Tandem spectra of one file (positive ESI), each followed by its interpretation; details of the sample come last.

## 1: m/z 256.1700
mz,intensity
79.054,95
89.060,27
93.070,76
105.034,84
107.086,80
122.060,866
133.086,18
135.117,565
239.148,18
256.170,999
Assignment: Composition C17H22NO+; not identified further. Confidence 1.00. RT = 5.0 min.
Annotated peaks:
79.054 C6H7+
93.070 C7H9+
105.034 C7H5O+
107.086 C8H11+
122.060 C7H8NO+
135.117 C10H15+
256.170 precursor

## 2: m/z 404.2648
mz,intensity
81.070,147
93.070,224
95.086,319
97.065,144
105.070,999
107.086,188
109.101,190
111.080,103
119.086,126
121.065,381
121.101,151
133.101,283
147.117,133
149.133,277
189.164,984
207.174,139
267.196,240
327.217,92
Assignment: Ion C20H38NO7+, likely [M+NH4]+ of C20H34O7; structure open. Confidence 0.80. RT = 4.9 min.
Annotated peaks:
81.070 C6H9+
93.070 C7H9+
95.086 C7H11+
97.065 C6H9O+
105.070 C8H9+
107.086 C8H11+
109.101 C8H13+
111.080 C7H11O+
119.086 C9H11+
121.065 C8H9O+
121.101 C9H13+
133.101 C10H13+
147.117 C11H15+
149.133 C11H17+
189.164 C14H21+
207.174 C14H23O+
267.196 C16H27O3+
327.217 C18H31O5+ (loss of C2H7NO2)

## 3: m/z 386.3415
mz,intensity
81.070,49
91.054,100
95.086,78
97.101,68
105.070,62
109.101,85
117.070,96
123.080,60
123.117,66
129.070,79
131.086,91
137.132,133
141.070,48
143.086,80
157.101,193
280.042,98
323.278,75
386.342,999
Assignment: Composition C26H44NO+; not identified further. Confidence 1.00. RT = 4.9 min.
Annotated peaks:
81.070 C6H9+
91.054 C7H7+
95.086 C7H11+
97.101 C7H13+
105.070 C8H9+
109.101 C8H13+
117.070 C9H9+
123.117 C9H15+
129.070 C10H9+
131.086 C10H11+
137.132 C10H17+
141.070 C11H9+
143.086 C11H11+
157.101 C12H13+
386.342 precursor

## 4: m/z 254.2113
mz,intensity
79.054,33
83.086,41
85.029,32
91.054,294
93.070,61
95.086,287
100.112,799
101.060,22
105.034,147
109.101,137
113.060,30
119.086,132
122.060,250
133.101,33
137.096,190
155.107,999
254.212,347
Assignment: Composition C15H28NO2+; not identified further. Confidence 0.99. RT = 4.6 min.
Annotated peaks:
83.086 C6H11+
91.054 C7H7+
93.070 C7H9+
95.086 C7H11+
100.112 C6H14N+
105.034 C7H5O+
109.101 C8H13+
119.086 C9H11+
122.060 C7H8NO+
137.096 C9H13O+
155.107 C9H15O2+ (loss of C6H13N)
254.212 precursor

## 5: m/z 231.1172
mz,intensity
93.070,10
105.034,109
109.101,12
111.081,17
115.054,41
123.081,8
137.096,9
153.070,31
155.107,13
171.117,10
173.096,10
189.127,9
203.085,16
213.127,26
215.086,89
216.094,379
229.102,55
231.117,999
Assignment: Composition C18H15+; not identified further. Confidence 0.91. RT = 4.5 min.
Annotated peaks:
115.054 C9H7+
153.070 C12H9+ (loss of C6H6)
203.085 C16H11+ (loss of C2H4)
215.086 C17H11+ (loss of CH4)
216.094 C17H12+•
231.117 precursor

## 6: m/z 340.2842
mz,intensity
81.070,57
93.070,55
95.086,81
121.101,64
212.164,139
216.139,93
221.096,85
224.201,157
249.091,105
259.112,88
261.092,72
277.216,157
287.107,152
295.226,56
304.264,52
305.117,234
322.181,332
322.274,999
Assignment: Composition C20H38NO3+; not identified further. Confidence 1.00. RT = 4.9 min.
Annotated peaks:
81.070 C6H9+
93.070 C7H9+
95.086 C7H11+
121.101 C9H13+
212.164 C12H22NO2+
224.201 C14H26NO+
277.216 C18H29O2+ (loss of C2H9NO)
295.226 C18H31O3+ (loss of C2H7N)
304.264 C20H34NO+ (loss of 2 H2O)
322.274 C20H36NO2+ (loss of H2O)

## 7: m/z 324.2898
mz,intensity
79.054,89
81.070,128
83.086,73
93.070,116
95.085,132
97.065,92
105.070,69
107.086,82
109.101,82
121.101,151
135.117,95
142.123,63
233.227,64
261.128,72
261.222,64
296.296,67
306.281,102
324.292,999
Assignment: Composition C20H38NO2+; not identified further. Confidence 1.00. RT = 5.0 min.
Annotated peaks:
79.054 C6H7+
81.070 C6H9+
83.086 C6H11+
93.070 C7H9+
95.085 C7H11+
97.065 C6H9O+
105.070 C8H9+
107.086 C8H11+
109.101 C8H13+
121.101 C9H13+
135.117 C10H15+
142.123 C8H16NO+
233.227 C17H29+ (loss of C3H9NO2)
324.292 precursor

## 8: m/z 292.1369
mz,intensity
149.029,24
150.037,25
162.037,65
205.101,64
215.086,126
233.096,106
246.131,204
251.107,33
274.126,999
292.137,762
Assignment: Ion C16H22NO2S+, likely [M+H]+ of C16H21NO2S; structure open. Confidence 0.99. RT = 5.0 min.
Annotated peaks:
162.037 C9H8NS+
205.101 C16H13+ (loss of H9NO2S)
246.131 C15H20NS+ (loss of CH2O2)
274.126 C16H20NOS+ (loss of H2O)
292.137 precursor
Possible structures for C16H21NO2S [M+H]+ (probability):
O=C(O)CCCCCCCCc1nc2ccccc2s1 (in silico) 0.22
something else 0.78

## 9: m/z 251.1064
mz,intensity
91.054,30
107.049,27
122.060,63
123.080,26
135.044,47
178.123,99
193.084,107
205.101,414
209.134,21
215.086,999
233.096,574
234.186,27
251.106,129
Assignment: Composition C17H15O2+; not identified further. Confidence 0.98. RT = 5.0 min.
Annotated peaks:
135.044 C8H7O2+
205.101 C16H13+ (loss of CH2O2)
215.086 C17H11+ (loss of 2 H2O)
233.096 C17H13O+ (loss of H2O)
251.106 precursor

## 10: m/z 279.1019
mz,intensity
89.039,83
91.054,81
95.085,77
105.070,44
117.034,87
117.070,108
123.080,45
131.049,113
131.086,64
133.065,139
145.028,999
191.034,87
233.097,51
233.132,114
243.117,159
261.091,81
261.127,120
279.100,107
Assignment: Composition C18H15O3+; not identified further. Confidence 1.00. RT = 5.0 min.
Annotated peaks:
89.039 C7H5+
91.054 C7H7+
105.070 C8H9+
117.034 C8H5O+
117.070 C9H9+
131.049 C9H7O+
131.086 C10H11+
133.065 C9H9O+
145.028 C9H5O2+
233.097 C17H13O+ (loss of CH2O2)
261.091 C18H13O2+ (loss of H2O)
279.100 precursor

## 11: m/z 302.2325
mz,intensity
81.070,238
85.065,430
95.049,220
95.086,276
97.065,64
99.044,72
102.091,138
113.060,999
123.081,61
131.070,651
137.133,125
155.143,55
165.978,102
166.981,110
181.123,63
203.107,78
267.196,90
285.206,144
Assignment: Composition C16H32NO4+; not identified further. Confidence 1.00. RT = 5.0 min.
Annotated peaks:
81.070 C6H9+
85.065 C5H9O+
95.049 C6H7O+
95.086 C7H11+
97.065 C6H9O+
99.044 C5H7O2+
113.060 C6H9O2+
131.070 C6H11O3+
137.133 C10H17+
155.143 C10H19O+
267.196 C16H27O3+ (loss of H2O + NH3)
285.206 C16H29O4+ (loss of NH3)

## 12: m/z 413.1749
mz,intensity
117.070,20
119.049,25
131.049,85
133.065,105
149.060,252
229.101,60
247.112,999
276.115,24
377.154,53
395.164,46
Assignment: Tentative composition C27H25O4+. Confidence 0.72. RT = 5.0 min.
Annotated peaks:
131.049 C9H7O+
133.065 C9H9O+
149.060 C9H9O2+
229.101 C18H13+
247.112 C18H15O+
377.154 C27H21O2+ (loss of 2 H2O)
395.164 C27H23O3+ (loss of H2O)

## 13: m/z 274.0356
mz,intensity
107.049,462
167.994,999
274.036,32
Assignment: Ion C14H12NOS2+, likely [M+H]+ of C14H11NOS2; structure open. Confidence 0.76. RT = 5.0 min.
Annotated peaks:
107.049 C7H7O+
167.994 C7H6NS2+
274.036 precursor
Possible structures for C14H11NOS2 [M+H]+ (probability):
4-(1,3-benzothiazol-2-ylsulfanylmethyl)phenol, Oc1ccc(CSc2nc3ccccc3s2)cc1 0.10
3-[(4-hydroxyphenyl)methyl]-1,3-benzothiazole-2-thione, Oc1ccc(Cn2c(=S)sc3ccccc32)cc1 0.03
something else 0.87

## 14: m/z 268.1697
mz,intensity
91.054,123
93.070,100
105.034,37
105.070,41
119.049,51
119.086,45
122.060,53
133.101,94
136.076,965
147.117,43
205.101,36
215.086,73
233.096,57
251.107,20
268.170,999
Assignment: Composition C18H22NO+; not identified further. Class: Benzene and substituted derivatives. Confidence 1.00. RT = 4.9 min.
Annotated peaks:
91.054 C7H7+
93.070 C7H9+
105.070 C8H9+
119.049 C8H7O+
119.086 C9H11+
122.060 C7H8NO+
133.101 C10H13+
136.076 C8H10NO+
147.117 C11H15+
268.170 precursor

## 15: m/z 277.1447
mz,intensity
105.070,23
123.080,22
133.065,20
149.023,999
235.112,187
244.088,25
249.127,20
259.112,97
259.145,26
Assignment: Unknown. RT = 4.8 min

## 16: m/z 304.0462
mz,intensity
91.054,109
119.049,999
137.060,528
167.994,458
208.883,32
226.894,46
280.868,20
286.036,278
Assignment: Ion C15H14NO2S2+, likely [M+H]+ of C15H13NO2S2; structure open. Confidence 0.97. RT = 4.8 min.
Annotated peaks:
91.054 C7H7+
119.049 C8H7O+
137.060 C8H9O2+
167.994 C7H6NS2+
286.036 C15H12NOS2+ (loss of H2O)

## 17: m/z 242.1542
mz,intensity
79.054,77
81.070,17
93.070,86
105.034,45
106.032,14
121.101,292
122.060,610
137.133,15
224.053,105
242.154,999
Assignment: Composition C16H20NO+; not identified further. Confidence 1.00. RT = 4.8 min.
Annotated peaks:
79.054 C6H7+
93.070 C7H9+
105.034 C7H5O+
121.101 C9H13+
122.060 C7H8NO+
242.154 precursor

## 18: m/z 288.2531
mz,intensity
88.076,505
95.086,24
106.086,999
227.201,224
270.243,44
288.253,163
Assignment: [M+H]+ of C16H33NO3: Lauryl diethanolamide, CCCCCCCCCCCC(=O)N(CCO)CCO, or an isomer much like it. Class: Fatty Acyls. Confidence 0.99. RT = 4.8 min.
Annotated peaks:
88.076 C4H10NO+
106.086 C4H12NO2+
227.201 C14H27O2+ (loss of C2H7NO)
270.243 C16H32NO2+ (loss of H2O)
288.253 precursor
Possible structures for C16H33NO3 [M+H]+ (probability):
Lauryl diethanolamide, CCCCCCCCCCCC(=O)N(CCO)CCO 0.16
something else 0.84

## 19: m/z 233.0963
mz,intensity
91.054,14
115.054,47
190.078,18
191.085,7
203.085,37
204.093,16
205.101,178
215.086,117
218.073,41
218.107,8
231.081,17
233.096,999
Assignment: Composition C17H13O+; not identified further. Confidence 1.00. RT = 4.9 min.
Annotated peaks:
91.054 C7H7+
115.054 C9H7+
190.078 C15H10+•
203.085 C16H11+ (loss of CH2O)
205.101 C16H13+ (loss of CO)
215.086 C17H11+ (loss of H2O)
218.073 C16H10O+•
233.096 precursor

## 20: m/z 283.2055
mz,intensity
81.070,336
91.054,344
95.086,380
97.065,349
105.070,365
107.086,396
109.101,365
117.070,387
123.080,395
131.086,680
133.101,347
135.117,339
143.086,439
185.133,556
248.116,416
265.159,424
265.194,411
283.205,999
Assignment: Composition C20H27O+; not identified further. Confidence 1.00. RT = 5.0 min.
Annotated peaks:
81.070 C6H9+
91.054 C7H7+
95.086 C7H11+
97.065 C6H9O+
105.070 C8H9+
107.086 C8H11+
109.101 C8H13+
117.070 C9H9+
131.086 C10H11+
133.101 C10H13+
135.117 C10H15+
143.086 C11H11+
185.133 C14H17+ (loss of C6H10O)
265.194 C20H25+ (loss of H2O)
283.205 precursor

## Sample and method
Source: Marinobacter
MS platform: Q Exactive
Preparation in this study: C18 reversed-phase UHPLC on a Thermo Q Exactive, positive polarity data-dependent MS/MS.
Treatment: iron 3 mM
Data set: Bacterial inhibitory zone exp 20190118
Keywords: bacteria
